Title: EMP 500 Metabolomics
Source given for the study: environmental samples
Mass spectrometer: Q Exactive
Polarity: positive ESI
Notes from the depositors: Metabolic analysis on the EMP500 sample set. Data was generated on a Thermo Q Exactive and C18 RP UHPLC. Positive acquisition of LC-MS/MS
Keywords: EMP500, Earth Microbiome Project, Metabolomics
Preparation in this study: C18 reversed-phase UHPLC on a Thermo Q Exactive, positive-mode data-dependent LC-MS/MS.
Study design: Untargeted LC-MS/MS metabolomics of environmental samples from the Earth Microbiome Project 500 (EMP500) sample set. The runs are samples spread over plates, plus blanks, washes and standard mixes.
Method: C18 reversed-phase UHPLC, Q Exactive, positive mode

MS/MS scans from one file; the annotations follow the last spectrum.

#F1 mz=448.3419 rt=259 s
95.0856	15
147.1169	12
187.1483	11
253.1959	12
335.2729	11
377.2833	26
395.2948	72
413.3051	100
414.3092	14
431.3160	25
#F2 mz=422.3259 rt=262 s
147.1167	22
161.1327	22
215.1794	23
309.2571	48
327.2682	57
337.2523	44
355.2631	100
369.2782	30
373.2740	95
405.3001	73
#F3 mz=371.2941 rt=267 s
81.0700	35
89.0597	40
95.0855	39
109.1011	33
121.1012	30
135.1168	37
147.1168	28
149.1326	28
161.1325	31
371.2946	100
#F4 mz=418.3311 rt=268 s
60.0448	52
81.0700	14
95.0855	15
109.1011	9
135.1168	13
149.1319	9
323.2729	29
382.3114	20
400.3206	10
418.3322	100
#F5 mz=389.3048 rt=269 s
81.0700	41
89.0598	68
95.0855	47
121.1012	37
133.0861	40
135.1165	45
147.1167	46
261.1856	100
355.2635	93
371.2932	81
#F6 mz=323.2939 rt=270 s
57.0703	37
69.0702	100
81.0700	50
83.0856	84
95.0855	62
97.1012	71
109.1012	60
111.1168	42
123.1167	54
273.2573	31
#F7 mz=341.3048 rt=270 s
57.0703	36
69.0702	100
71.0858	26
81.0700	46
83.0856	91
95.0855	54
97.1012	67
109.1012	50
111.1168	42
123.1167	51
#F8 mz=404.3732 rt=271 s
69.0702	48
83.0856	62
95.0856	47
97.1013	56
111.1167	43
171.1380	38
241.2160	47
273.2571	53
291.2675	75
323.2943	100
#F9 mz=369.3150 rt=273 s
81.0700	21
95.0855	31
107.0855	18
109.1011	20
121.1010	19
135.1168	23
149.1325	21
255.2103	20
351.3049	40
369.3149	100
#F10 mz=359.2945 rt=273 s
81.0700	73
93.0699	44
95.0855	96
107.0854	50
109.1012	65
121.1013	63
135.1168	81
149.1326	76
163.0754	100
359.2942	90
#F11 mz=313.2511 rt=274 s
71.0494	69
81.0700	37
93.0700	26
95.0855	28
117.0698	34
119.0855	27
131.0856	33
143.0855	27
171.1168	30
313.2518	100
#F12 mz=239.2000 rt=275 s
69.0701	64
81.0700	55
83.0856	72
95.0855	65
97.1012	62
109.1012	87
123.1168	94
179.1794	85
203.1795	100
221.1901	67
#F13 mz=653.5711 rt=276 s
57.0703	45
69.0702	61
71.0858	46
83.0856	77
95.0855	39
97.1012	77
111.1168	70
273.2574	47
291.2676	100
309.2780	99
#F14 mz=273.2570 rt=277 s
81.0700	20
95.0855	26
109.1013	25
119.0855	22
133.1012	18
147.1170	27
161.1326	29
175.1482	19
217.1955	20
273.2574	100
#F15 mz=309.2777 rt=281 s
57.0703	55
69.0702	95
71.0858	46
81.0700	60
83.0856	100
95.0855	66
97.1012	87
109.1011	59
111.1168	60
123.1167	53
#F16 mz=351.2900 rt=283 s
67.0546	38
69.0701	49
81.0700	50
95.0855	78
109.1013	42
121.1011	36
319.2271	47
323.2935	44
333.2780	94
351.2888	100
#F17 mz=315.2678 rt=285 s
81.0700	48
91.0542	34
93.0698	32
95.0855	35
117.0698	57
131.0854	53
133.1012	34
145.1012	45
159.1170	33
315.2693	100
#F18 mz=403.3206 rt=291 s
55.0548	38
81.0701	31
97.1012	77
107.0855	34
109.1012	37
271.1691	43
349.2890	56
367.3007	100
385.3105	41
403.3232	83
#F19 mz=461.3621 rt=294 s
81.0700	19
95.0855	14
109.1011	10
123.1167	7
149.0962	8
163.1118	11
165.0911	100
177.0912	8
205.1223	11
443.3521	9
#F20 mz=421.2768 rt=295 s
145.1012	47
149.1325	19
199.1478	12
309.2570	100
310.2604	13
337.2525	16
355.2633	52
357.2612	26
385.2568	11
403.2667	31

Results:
F1 (448.3419): Ion C27H46NO4+, likely [M+NH4]+ of C27H42O4; structure open. Class: Steroids and steroid derivatives.
Peak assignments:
  95.0856 C7H11+
  147.1169 C11H15+
  187.1483 C14H19+
  335.2729 C25H35+ loss of C2H11NO4
  377.2833 C27H37O+ loss of H9NO3
  395.2948 C27H39O2+ loss of 2 H2O + NH3
  413.3051 C27H41O3+ loss of H2O + NH3
  431.3160 C27H43O4+ loss of NH3
F2 (422.3259): Composition C25H44NO4+; not identified further.
Peak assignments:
  147.1167 C11H15+
  161.1327 C12H17+
  215.1794 C16H23+
  309.2571 C23H33+ loss of C2H11NO4
  327.2682 C23H35O+ loss of C2H9NO3
  337.2523 C24H33O+ loss of CH11NO3
  355.2631 C24H35O2+ loss of CH9NO2
  369.2782 C25H37O2+ loss of 2 H2O + NH3
  373.2740 C24H37O3+ loss of CH7NO
  405.3001 C25H41O4+ loss of NH3
F3 (371.2941): Composition C25H39O2+; not identified further. Class: Steroids and steroid derivatives. May be an in-source fragment of F5.
Peak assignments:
  81.0700 C6H9+
  95.0855 C7H11+
  109.1011 C8H13+
  121.1012 C9H13+
  135.1168 C10H15+
  147.1168 C11H15+
  149.1326 C11H17+
  161.1325 C12H17+
  371.2946 C25H39O2+ precursor
F4 (418.3311): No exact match. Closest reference: Lithocholyl Ethanolamine, CC(CCC(=O)NCCO)C1CCC2C3CCC4CC(O)CCC4(C)C3CCC12C ([M+H]+ 420.3472), shifted by -2.0157 (-H2). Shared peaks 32, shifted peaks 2. Ion C26H44NO3+, neutral C26H43NO3. The link is tentative.
Peak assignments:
  60.0448 C2H6NO+
  81.0700 C6H9+
  95.0855 C7H11+
  109.1011 C8H13+
  135.1168 C10H15+
  149.1319 C11H17+
  323.2729 C24H35+ loss of C2H9NO3
  400.3206 C26H42NO2+ loss of H2O
  418.3322 C26H44NO3+ precursor
F5 (389.3048): Composition C25H41O3+; not identified further. Class: Steroids and steroid derivatives.
Peak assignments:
  81.0700 C6H9+
  95.0855 C7H11+
  121.1012 C9H13+
  135.1165 C10H15+
  147.1167 C11H15+
  261.1856 C17H25O2+ loss of C8H16O
  355.2635 C24H35O2+ loss of CH6O
  371.2932 C25H39O2+ loss of H2O
Candidates, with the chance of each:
  COC(=O)CCC(C)C1CCC2=C3CCC4CC(O)CCC4(C)C3CCC21C as [M+H]+: 0.07
  Methyl Deoxycholate, COC(=O)CCC(C)C1CCC2C3CCC4CC(O)CCC4(C)C3CC(O)C12C as [M+H-H2O]+: 0.06
  COC1CCC2(C)C(CCC3C2CC(O)C2(C)C(C(C)CCC(=O)O)CCC32)C1 as [M+H-H2O]+: 0.05
  COC(=O)CCC(C)C1CCC2C3CCC4C=CCCC4(C)C3CC(O)C12C as [M+H]+: 0.04
  other: 0.78
F6 (323.2939): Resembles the [M+H-H2O]+ spectrum of FA 18:1;O methyl ester (m/z 295.2632); the precursor differs by +C2H4. 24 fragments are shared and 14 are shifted. That gives C21H39O2+. Most simply C2H4 more (chain two carbons longer, or two methyls), position undetermined. The formula is firmer than the structure. May be an in-source fragment of F8.
Peak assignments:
  57.0703 C4H9+
  69.0702 C5H9+
  81.0700 C6H9+
  83.0856 C6H11+
  95.0855 C7H11+
  97.1012 C7H13+
  109.1012 C8H13+
  111.1168 C8H15+
  123.1167 C9H15+
  273.2573 C20H33+ loss of CH6O2
F7 (341.3048): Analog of Methyl 12-hydroxyoctadecanoate (CCCCCCC(O)CCCCCCCCCCC(=O)OC); mass difference +26.0157, +C2H2. 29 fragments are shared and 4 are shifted. Ion C21H41O3+, neutral C21H40O3. Probably C2H2 more (two carbons and a double bond); the site is not known. The scaffold is a hypothesis.
Peak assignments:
  57.0703 C4H9+
  69.0702 C5H9+
  71.0858 C5H11+
  81.0700 C6H9+
  83.0856 C6H11+
  95.0855 C7H11+
  97.1012 C7H13+
  109.1012 C8H13+
  111.1168 C8H15+
  123.1167 C9H15+
F8 (404.3732): Ion C23H50NO4+, likely [M+NH4]+ of C23H46O4; structure open.
Peak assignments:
  69.0702 C5H9+
  83.0856 C6H11+
  95.0856 C7H11+
  97.1013 C7H13+
  111.1167 C8H15+
  171.1380 C10H19O2+
  273.2571 C20H33+ loss of C3H17NO4
  291.2675 C20H35O+ loss of C3H15NO3
  323.2943 C21H39O2+ loss of C2H11NO2
F9 (369.3150): Composition C26H41O+; not identified further.
Peak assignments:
  81.0700 C6H9+
  95.0855 C7H11+
  107.0855 C8H11+
  109.1011 C8H13+
  121.1010 C9H13+
  135.1168 C10H15+
  149.1325 C11H17+
  255.2103 C19H27+ loss of C7H14O
  351.3049 C26H39+ loss of H2O
  369.3149 C26H41O+ precursor
F10 (359.2945): Composition C24H39O2+; not identified further. Class: Steroids and steroid derivatives.
Peak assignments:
  81.0700 C6H9+
  93.0699 C7H9+
  95.0855 C7H11+
  107.0854 C8H11+
  109.1012 C8H13+
  121.1013 C9H13+
  135.1168 C10H15+
  149.1326 C11H17+
  163.0754 C10H11O2+ loss of C14H28
  359.2942 C24H39O2+ precursor
F11 (313.2511): Composition C22H33O+; not identified further.
Peak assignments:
  71.0494 C4H7O+
  81.0700 C6H9+
  93.0700 C7H9+
  95.0855 C7H11+
  117.0698 C9H9+ loss of C13H24O
  119.0855 C9H11+ loss of C13H22O
  131.0856 C10H11+ loss of C12H22O
  143.0855 C11H11+ loss of C11H22O
  171.1168 C13H15+ loss of C9H18O
  313.2518 C22H33O+ precursor
F12 (239.2000): Composition C15H27O2+; not identified further.
Peak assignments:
  69.0701 C5H9+ loss of C10H18O2
  81.0700 C6H9+ loss of C9H18O2
  83.0856 C6H11+ loss of C9H16O2
  95.0855 C7H11+ loss of C8H16O2
  97.1012 C7H13+ loss of C8H14O2
  109.1012 C8H13+ loss of C7H14O2
  123.1168 C9H15+ loss of C6H12O2
  179.1794 C13H23+ loss of C2H4O2
  203.1795 C15H23+ loss of 2 H2O
  221.1901 C15H25O+ loss of H2O
F13 (653.5711): Composition C40H77O6+; not identified further.
Peak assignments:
  57.0703 C4H9+
  69.0702 C5H9+
  71.0858 C5H11+
  83.0856 C6H11+
  95.0855 C7H11+
  97.1012 C7H13+
  111.1168 C8H15+
  273.2574 C20H33+
  291.2676 C20H35O+
  309.2780 C20H37O2+
F14 (273.2570): Composition C20H33+; not identified further. May be an in-source fragment of F13.
Peak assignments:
  81.0700 C6H9+ loss of C14H24
  95.0855 C7H11+ loss of C13H22
  109.1013 C8H13+ loss of C12H20
  119.0855 C9H11+ loss of C11H22
  133.1012 C10H13+ loss of C10H20
  147.1170 C11H15+ loss of C9H18
  161.1326 C12H17+ loss of C8H16
  175.1482 C13H19+ loss of C7H14
  217.1955 C16H25+ loss of C4H8
  273.2574 C20H33+ precursor
F15 (309.2777): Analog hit: FA 18:2 | [M+H]+ | delta +28.0313 | +C2H4. (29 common, 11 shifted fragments) That gives C20H36O2 ([M+H]+). Likely change: C2H4 more (chain two carbons longer, or two methyls). The link is tentative.
Peak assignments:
  57.0703 C4H9+
  69.0702 C5H9+
  71.0858 C5H11+
  81.0700 C6H9+
  83.0856 C6H11+
  95.0855 C7H11+
  97.1012 C7H13+
  109.1011 C8H13+
  111.1168 C8H15+ loss of C12H22O2
  123.1167 C9H15+ loss of C11H22O2
F16 (351.2900): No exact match. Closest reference: 8-hydroxy-8-(3-octyloxiran-2-yl)octanoic acid, CCCCCCCCC1OC1C(O)CCCCCCC(=O)O ([M+H-H2O]+ 297.2424), shifted by +54.0470 (+C4H6). 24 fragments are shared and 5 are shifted. Ion formula C22H39O3+. The formula is firmer than the structure.
Peak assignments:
  67.0546 C5H7+
  69.0701 C5H9+
  81.0700 C6H9+
  95.0855 C7H11+
  109.1013 C8H13+
  121.1011 C9H13+
  333.2780 C22H37O2+ loss of H2O
  351.2888 C22H39O3+ precursor
F17 (315.2678): Composition C22H35O+; not identified further.
Peak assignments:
  81.0700 C6H9+
  91.0542 C7H7+
  93.0698 C7H9+
  95.0855 C7H11+
  117.0698 C9H9+ loss of C13H26O
  131.0854 C10H11+ loss of C12H24O
  133.1012 C10H13+ loss of C12H22O
  145.1012 C11H13+ loss of C11H22O
  159.1170 C12H15+ loss of C10H20O
  315.2693 C22H35O+ precursor
F18 (403.3206): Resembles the [M+H]+ spectrum of cholestan-6-oxo-3,5-diol (LMST01010126) (CC(C)CCCC(C)C1CCC2C3CC(=O)C4(O)CC(O)CCC4(C)C3CCC12C, m/z 419.3520); the precursor differs by -CH4. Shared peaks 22, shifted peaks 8. So [M+H]+ of C26H42O3. Treat the relationship as a lead only.
Peak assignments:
  55.0548 C4H7+
  81.0701 C6H9+
  97.1012 C7H13+
  107.0855 C8H11+
  109.1012 C8H13+
  349.2890 C26H37+ loss of 3 H2O
  367.3007 C26H39O+ loss of 2 H2O
  385.3105 C26H41O2+ loss of H2O
  403.3232 C26H43O3+ precursor
F19 (461.3621): Composition C29H49O4+; not identified further. Class: Prenol lipids.
Peak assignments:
  81.0700 C6H9+
  95.0855 C7H11+
  109.1011 C8H13+
  123.1167 C9H15+
  149.0962 C10H13O+
  163.1118 C11H15O+
  165.0911 C10H13O2+
  177.0912 C11H13O2+
  205.1223 C13H17O2+
  443.3521 C29H47O3+ loss of H2O
F20 (421.2768): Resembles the [M+H]+ spectrum of methyl (3alpha)-3-hydroxy-12-oxocholan-24-oate (COC(=O)CCC(C)C1CCC2C3CCC4CC(O)CCC4(C)C3CC(=O)C12C, m/z 405.2999); the precursor differs by +S -O. (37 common, 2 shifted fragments) Formula C25H40O3S, [M+H]+. The scaffold is a hypothesis.
Peak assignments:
  145.1012 C11H13+
  149.1325 C11H17+
  199.1478 C15H19+
  309.2570 C23H33+ loss of C2H8O3S
  337.2525 C24H33O+ loss of CH8O2S
  355.2633 C24H35O2+ loss of CH6OS
  385.2568 C25H37OS+ loss of 2 H2O
  403.2667 C25H39O2S+ loss of H2O
